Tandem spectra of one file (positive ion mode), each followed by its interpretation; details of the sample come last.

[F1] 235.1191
60.045;4 C2H6NO+, 70.065;11 C4H8N+ pyrrolinium (proline/pyrrolidine immonium), 82.053;2, 84.044;4 C4H6NO+, 84.960;1, 88.039;1 C3H6NO2+, 98.975;3, 102.091;1 C5H12NO+, 106.050;7, 110.071;24 C5H8N3+ histidine immonium, 116.071;1 C5H10NO2+, 116.986;2, 130.050;2, 134.118;1, 134.997;1, 138.066;2 C6H8N3O+ (C5H7NO lost), 144.981;2, 145.016;1, 158.997;2, 160.063;1, 160.134;2, 162.103;7 C9H12N3+ (C2H3NO2 lost), 162.991;3, 163.027;5, 166.061;5 C7H8N3O2+ (C4H7N lost), 172.060;1, 172.952;1, 175.046;1, 177.007;2, 190.098;1 C10H12N3O+ (CH3NO lost), 193.002;1, 203.052;1, 207.124;4 C10H15N4O+ (CO lost), 217.083;1, 217.108;2 C11H13N4O+ (H2O lost), 235.119;100 precursor
-> Best structure, with high confidence: Cyclo(his-pro), O=C1C(Cc2cnc[nH]2)N=C(O)C2CCCN12 (C11H14N4O2, [M+H]+). Class: Carboxylic acids and derivatives. Estimated probability 1.00. RT 19 s.
Structure candidates for C11H14N4O2 [M+H]+, most likely first: Cyclo(his-pro), O=C1C(Cc2cnc[nH]2)N=C(O)C2CCCN12 (100%) | none of these (0%)

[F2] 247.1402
60.056;6, 70.065;17 C4H8N+, 72.081;13 C4H10N+, 84.045;2 C4H6NO+, 84.081;2 C5H10N+, 86.097;32 C5H12N+, 90.055;5 C3H8NO2+, 95.060;2 C5H7N2+, 102.055;2 C4H8NO2+, 112.087;7 C5H10N3+, 113.071;6 C5H9N2O+, 114.055;4 C5H8NO2+, 115.087;13 C5H11N2O+, 116.071;17 C5H10NO2+, 118.086;4 C5H12NO2+, 130.050;4 C5H8NO3+, 130.098;4 C5H12N3O+, 142.087;6 C7H12NO2+, 144.102;5 C7H14NO2+, 147.050;7, 148.061;3 C5H10NO4+ (C4H9N3 lost), 149.012;3, 158.093;5 C6H12N3O2+ (C3H7NO2 lost), 165.061;3, 174.991;8, 175.119;38 C6H15N4O2+ (C3H4O2 lost), 187.108;13 C8H15N2O3+ (CH4N2O lost), 188.092;36 C8H14NO4+ (CH5N3 lost), 193.002;9, 201.132;7, 213.087;3, 215.053;3, 229.056;2, 229.128;4, 230.115;4 C9H16N3O4+ (NH3 lost), 247.140;100 precursor
-> C9H19N4O4+; most likely C9H18N4O4 as [M+H]+. No structure assigned. Class: Carboxylic acids and derivatives. Estimated probability 0.82. RT 22 s.
Structure candidates for C9H18N4O4 [M+H]+, most likely first: CC(O)C(=O)NC(CCCNC(=N)N)C(=O)O (in silico) (17%) | Octopine, CC(NC(CCCNC(=N)N)C(=O)O)C(=O)O (3%) | none of these (80%)

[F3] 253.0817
55.018;4 C3H3O+, 55.055;2, 56.965;4, 69.034;4, 69.070;6 C5H9+, 70.065;3, 71.049;3, 73.065;6 C4H9O+, 84.081;2, 95.060;2, 97.028;2, 97.065;14 C6H9O+, 109.028;4, 110.071;8, 120.081;27 C8H10N+, 121.040;27 C6H5N2O+, 136.076;7 C8H10NO+, 139.050;74 C6H7N2O2+, 147.033;2, 154.942;2, 155.001;2, 165.054;3, 172.953;8, 173.012;18, 177.066;5 C9H9N2O2+ (C2H4O3 lost), 182.081;5 C9H12NO3+ (C2HNO2 lost), 189.058;19, 190.963;3, 191.022;16, 191.081;3, 192.088;3, 217.061;9 C11H9N2O3+ (2 H2O lost), 217.096;2, 235.071;100 C11H11N2O4+ (H2O lost), 235.109;8, 253.082;88 precursor
-> Tentative composition C11H13N2O5+. Estimated probability 0.74. RT 26 s.

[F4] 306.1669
60.045;57 C2H6NO+, 74.060;5 C3H8NO+, 84.045;14 C4H6NO+, 86.097;69 C5H12N+, 101.071;6 C4H9N2O+, 102.055;49 C4H8NO2+, 110.071;5 C5H8N3+, 120.081;5 C8H10N+, 124.039;5 C6H6NO2+, 129.066;39 C5H9N2O2+, 132.102;65 C6H14NO2+, 147.076;100 C5H11N2O3+, 155.118;6 C8H15N2O+, 157.061;6 C6H9N2O3+, 173.129;20 C8H17N2O2+, 175.071;93 C6H11N2O4+, 183.113;10 C9H15N2O2+, 201.123;10 C9H17N2O3+, 219.134;41 C9H19N2O4+ (C3H5NO2 lost), 229.119;6 C10H17N2O4+ (C2H7NO2 lost), 288.155;22 C12H22N3O5+ (H2O lost)
-> C12H24N3O6+; most likely C12H23N3O6 as [M+H]+. No structure assigned. Estimated probability 1.00. RT 34 s.
Structure candidates for C12H23N3O6 [M+H]+, most likely first: Ser-Ser-Leu, CC(C)CC(NC(=O)C(CO)NC(=O)C(N)CO)C(=O)O (49%) | Ser-Ser-Ile, CCC(C)C(NC(=O)C(CO)NC(=O)C(N)CO)C(=O)O (10%) | none of these (41%)

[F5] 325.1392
85.028;6 C4H5O2+, 95.049;17 C6H7O+, 97.064;7 C6H9O+, 102.091;30 C5H12NO+, 119.872;7, 124.890;8, 127.075;8 C7H11O2+, 139.050;29 C6H7N2O2+, 176.128;32, 196.796;7, 217.847;7, 293.113;32 C14H17N2O5+ (CH4O lost), 307.131;11, 325.139;100 precursor
-> Tentative composition C15H21N2O6+. Estimated probability 0.87. RT 35 s.
Structure candidates for C15H20N2O6 [M+H]+, most likely first: COC(=O)CC1CCC(NC(=O)c2ncccc2O)C(CO)O1 (in silico) (12%) | none of these (88%)

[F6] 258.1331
55.055;23, 58.066;2, 69.034;3, 69.070;6, 83.086;41 C6H11+, 84.044;35 C4H6NO+, 84.960;3, 85.029;2 C4H5O2+, 102.055;30 C4H8NO2+, 111.080;37 C7H11O+, 113.872;2, 130.050;71 C5H8NO3+, 137.062;2, 148.060;100 C5H10NO4+, 153.055;2, 185.081;3, 212.128;4, 234.952;6, 235.050;3, 258.134;19 precursor
-> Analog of Glu-C7:0 (CCCCCCC(=O)NC(CCC(=O)O)C(=O)O); mass difference -2.0157, -H2. Ion C12H20NO5+, neutral C12H19NO5. Suggests two fewer hydrogens (one more ring or double bond). Treat the relationship as a lead only. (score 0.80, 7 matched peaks). RT 116 s.

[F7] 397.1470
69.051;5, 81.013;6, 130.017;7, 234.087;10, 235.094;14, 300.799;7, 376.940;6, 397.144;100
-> Unknown. RT 129 s.

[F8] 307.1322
54.955;2, 55.055;6 C4H7+, 58.996;5 C2H3S+, 69.070;10 C5H9+, 76.022;39 C2H6NS+, 83.086;24 C6H11+, 87.044;2, 87.081;3, 110.967;2, 111.081;10 C7H11O+, 116.017;20 C4H6NOS+, 129.091;7 C7H13O2+, 139.050;2, 144.011;23 C5H6NO2S+, 162.022;100 C5H8NO3S+, 179.049;45 C5H11N2O3S+, 186.095;3, 204.105;3, 214.090;5 C10H16NO2S+ (C2H7NO3 lost), 243.055;6, 261.067;3
-> C12H23N2O5S+; most likely C12H22N2O5S as [M+H]+. No structure assigned. Estimated probability 0.99. RT 129 s.

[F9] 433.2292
72.081;100 C4H10N+, 127.039;15 C6H7O3+, 175.072;5 C6H11N2O4+, 181.049;9 C9H9O4+, 185.056;11 C7H9N2O4+, 203.065;4 C7H11N2O5+, 231.171;9 C11H23N2O3+, 256.128;7, 256.245;5, 284.125;19
-> C18H33N4O8+; most likely C18H32N4O8 as [M+H]+. No structure assigned. Estimated probability 0.99. RT 129 s.
Structure candidates for C18H32N4O8 [M+H]+, most likely first: CC(C)CC(NC(=O)C(NC(=O)C(CO)NC(=O)C(N)CC(=O)O)C(C)C)C(=O)O (in silico) (9%) | CC(C)CC(NC(=O)C(NC(=O)C(CC(=O)O)NC(=O)C(N)CO)C(C)C)C(=O)O (in silico) (4%) | none of these (87%)

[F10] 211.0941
56.965;12, 67.054;2, 70.065;6, 71.050;3, 81.070;3, 92.876;3, 93.070;4 C7H9+, 95.049;5 C6H7O+, 95.085;3, 97.065;2, 99.044;10 C5H7O2+, 105.070;4, 107.086;3, 109.065;5 C7H9O+, 111.080;3, 119.085;5 C9H11+ (H5NaO4 lost), 123.044;4, 123.080;4, 133.065;2, 133.101;3, 147.081;4, 149.138;3, 151.075;4 C9H11O2+ (H5NaO2 lost), 153.092;4 C9H13O2+ (H3NaO2 lost), 165.055;2, 165.092;4, 167.070;5, 170.047;2, 175.076;5, 185.049;7, 193.084;100 C9H14NaO3+ (H2O lost), 193.122;5, 203.059;6, 211.094;60 precursor
-> C9H16NaO4+; most likely C9H16O4 as [M+Na]+. No structure assigned. Estimated probability 0.94. RT 135 s.

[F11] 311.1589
73.065;2, 89.059;2, 99.044;1, 109.065;1, 117.091;2, 123.053;10 C4H8N2NaO+, 123.080;1, 125.096;1, 151.048;7 C5H8N2NaO2+, 152.032;7 C5H7NNaO3+, 169.059;7 C5H10N2NaO3+, 183.099;4 C8H16NaO3+, 194.042;2 C7H9NNaO4+, 209.117;1, 211.069;2 C7H12N2NaO4+, 225.110;2, 266.137;7 C12H21NNaO4+ (CH3NO lost), 293.142;3, 294.132;16 C13H21NNaO5+ (NH3 lost), 311.156;100 precursor
-> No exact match. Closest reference: 3-hydroxylauroyl glutamine, CCCCCCCCCC(O)CC(=O)NC(CCC(N)=O)C(=O)O ([M+Na]+ 367.2203), shifted by -56.0626 (-C4H8). Formula C13H24N2O5, [M+Na]+. Suggests C4H8 fewer (shorter chain). The formula is firmer than the structure. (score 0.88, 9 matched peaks). RT 153 s.

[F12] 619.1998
67.086;2, 74.976;2, 78.114;3, 97.893;2, 159.049;2, 185.042;3 C6H10NaO5+, 201.234;2, 203.031;5 C9H8NaO4+, 223.794;2, 227.067;3 C12H12NaO3+, 230.056;12 C11H11NaO4+•, 281.776;3, 311.145;4, 354.994;3 C13H7O12+, 456.140;5, 457.147;70 C22H26NaO9+, 527.337;3, 619.198;100 precursor
-> C28H36NaO14+; most likely C28H36O14 as [M+Na]+. No structure assigned. Estimated probability 0.94. RT 163 s.
Structure candidates for C28H36O14 [M+Na]+, most likely first: COc1cc(C(=O)C2COC(c3cc(OC)c(OC4OC(CO)C(O)C(O)C4O)c(OC)c3)C2CO)cc(OC)c1O (16%) | COc1cc(C=CCO)cc(OC)c1OC(CO)C(=O)c1cc(OC)c(OC2OC(CO)C(O)C(O)C2O)c(OC)c1 (in silico) (6%) | none of these (78%)

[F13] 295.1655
67.055;3, 69.070;5 C5H9+, 71.049;9 C4H7O+, 71.086;5 C5H11+, 81.070;5 C6H9+, 83.049;3, 85.029;6 C4H5O2+, 93.070;9 C7H9+, 95.086;9 C7H11+, 97.065;3, 99.080;4, 105.070;3, 107.085;6 C8H11+, 109.101;6 C8H13+, 119.086;3, 121.040;32 C6H5N2O+, 121.101;7 C9H13+, 125.060;7 C7H9O2+, 125.096;3, 127.112;5 C8H15O+, 139.112;5 C9H15O+, 145.101;3, 147.117;4, 149.096;4, 149.133;10 C11H17+, 151.112;3, 153.091;3, 159.055;4, 167.143;10 C11H19O+, 173.096;4, 191.107;5 C12H15O2+, 197.012;5, 209.118;12 C12H17O3+ (C3H6N2O lost), 267.055;4, 277.155;100 C15H21N2O3+ (H2O lost), 277.179;4
-> Tentative composition C15H23N2O4+. Estimated probability 0.56. RT 192 s.

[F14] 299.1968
69.070;13 C5H9+, 81.070;6 C6H9+, 83.061;8 C4H7N2+, 83.086;5 C6H11+, 84.045;22 C4H6NO+, 93.070;7 C7H9+, 95.086;7 C7H11+, 97.101;3, 101.071;14 C4H9N2O+, 105.034;3, 107.085;4, 109.101;7 C8H13+, 115.087;4 C5H11N2O+, 119.086;4, 121.101;4, 127.111;4, 129.066;34 C5H9N2O2+, 130.050;100 C5H8NO3+, 131.085;4, 132.829;3, 135.117;5 C10H15+, 147.077;53 C5H11N2O3+, 153.128;27 C10H17O+, 159.078;3, 159.116;4, 170.154;13 C10H20NO+, 274.693;4, 282.170;7 C15H24NO4+ (NH3 lost), 299.198;37 precursor
-> Composition C15H27N2O4+; not identified further. Estimated probability 1.00. RT 219 s.

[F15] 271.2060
56.965;7, 81.070;13 C6H9+, 83.086;6 C6H11+, 85.065;6 C5H9O+, 93.070;12 C7H9+, 95.086;14 C7H11+, 97.065;26 C6H9O+, 105.070;9 C8H9+, 107.086;10 C8H11+, 109.101;10 C8H13+, 119.086;12 C9H11+, 121.101;9 C9H13+, 123.081;7 C8H11O+, 131.085;12 C10H11+, 133.101;15 C10H13+, 135.117;8 C10H15+, 145.101;12 C11H13+, 147.117;11 C11H15+, 156.011;13, 157.102;9 C12H13+, 159.117;15 C12H15+, 161.096;6 C11H13O+, 161.132;10 C12H17+, 165.070;6, 171.117;17 C13H15+, 175.148;21 C13H19+ (C6H8O lost), 187.112;5 C13H15O+ (C6H12 lost), 189.127;13 C13H17O+ (C6H10 lost), 197.132;23 C15H17+ (C4H10O lost), 211.149;8 C16H19+ (C3H8O lost), 213.164;30 C16H21+ (C3H6O lost), 225.043;25, 227.180;9 C17H23+ (C2H4O lost), 243.054;15, 253.196;55 C19H25+ (H2O lost), 271.206;100 precursor
-> Composition C19H27O+; not identified further. Estimated probability 1.00. RT 221 s.
Structure candidates, most likely first: Dehydroepiandrosterone, CC12CCC3C(CC=C4CC(O)CCC43C)C1CCC2=O as [M+H-H2O]+ (30%) | CC12CCCC=C1CCC1C2=CCC2(C)C(=O)CCC12 as [M+H]+ (7%) | CC12CCC3C(C(O)C=C4CCCCC43C)C1CCC2=O as [M+H-H2O]+ (5%) | CC12CCC3C(CC=C4CCCC(O)C43C)C1CCC2=O as [M+H-H2O]+ (4%) | CC12CCC3C(CC=C4CCC(O)CC43C)C1CCC2=O as [M+H-H2O]+ (3%) | none of these (51%)

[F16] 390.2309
50.009;2, 67.055;6 C5H7+, 67.960;2, 71.086;53 C5H11+, 76.022;2, 79.054;3, 81.070;5 C6H9+, 85.065;3, 91.054;4, 93.070;5 C7H9+, 95.085;4 C7H11+, 99.081;96 C6H11O+, 107.085;6 C8H11+, 109.101;3, 117.091;6 C6H13O2+, 119.086;14 C9H11+, 122.027;7 C3H8NO2S+, 133.101;15 C10H13+, 135.080;8 C9H11O+, 135.117;51 C10H15+, 136.085;3, 137.096;11 C9H13O+, 137.133;3, 151.112;4, 153.128;17 C10H17O+, 167.143;7 C11H19O+, 205.195;5 C15H25+, 215.181;6, 233.190;25 C16H25O+, 248.122;3, 251.201;100 C16H27O2+, 269.211;49 C16H29O3+, 344.226;4, 344.776;3
-> Composition C19H36NO5S+; not identified further. Estimated probability 0.93. RT 222 s.

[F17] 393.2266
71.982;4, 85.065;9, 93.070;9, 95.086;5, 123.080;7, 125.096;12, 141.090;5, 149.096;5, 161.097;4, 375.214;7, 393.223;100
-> Not annotated. RT 223 s.

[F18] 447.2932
71.086;7 C5H11+, 93.070;2 C7H9+, 93.913;1, 99.081;15 C6H11O+, 107.086;1 C8H11+, 111.081;1 C7H11O+, 119.086;3 C9H11+, 122.117;1, 133.102;3 C10H13+, 135.081;1 C9H11O+, 135.117;6 C10H15+, 137.096;2 C9H13O+, 147.117;1 C11H15+, 153.128;3 C10H17O+, 162.022;2, 197.013;7, 215.024;4, 233.191;4, 251.201;13, 269.210;7, 447.294;100 precursor
-> Best structure, with high confidence: PPG (7), CC(O)COC(C)COC(C)COC(C)COC(C)COC(C)COC(C)CO (C21H44O8, [M+Na]+). This ion alone may not settle the call. Estimated probability 0.90. RT 224 s.

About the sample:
Organism or sample type: Homo sapiens
Acquired on: Q Exactive
Sample: method: C18 reverse phase, positive ESI, Q Exactive; clinical group: Staphylococcus aureus device infection; material: skin swab; treatment: bacteriophage therapy with antibiotics; extract: ethanol-water (1:1); time: day 25
Project: Bacteriophage
Repository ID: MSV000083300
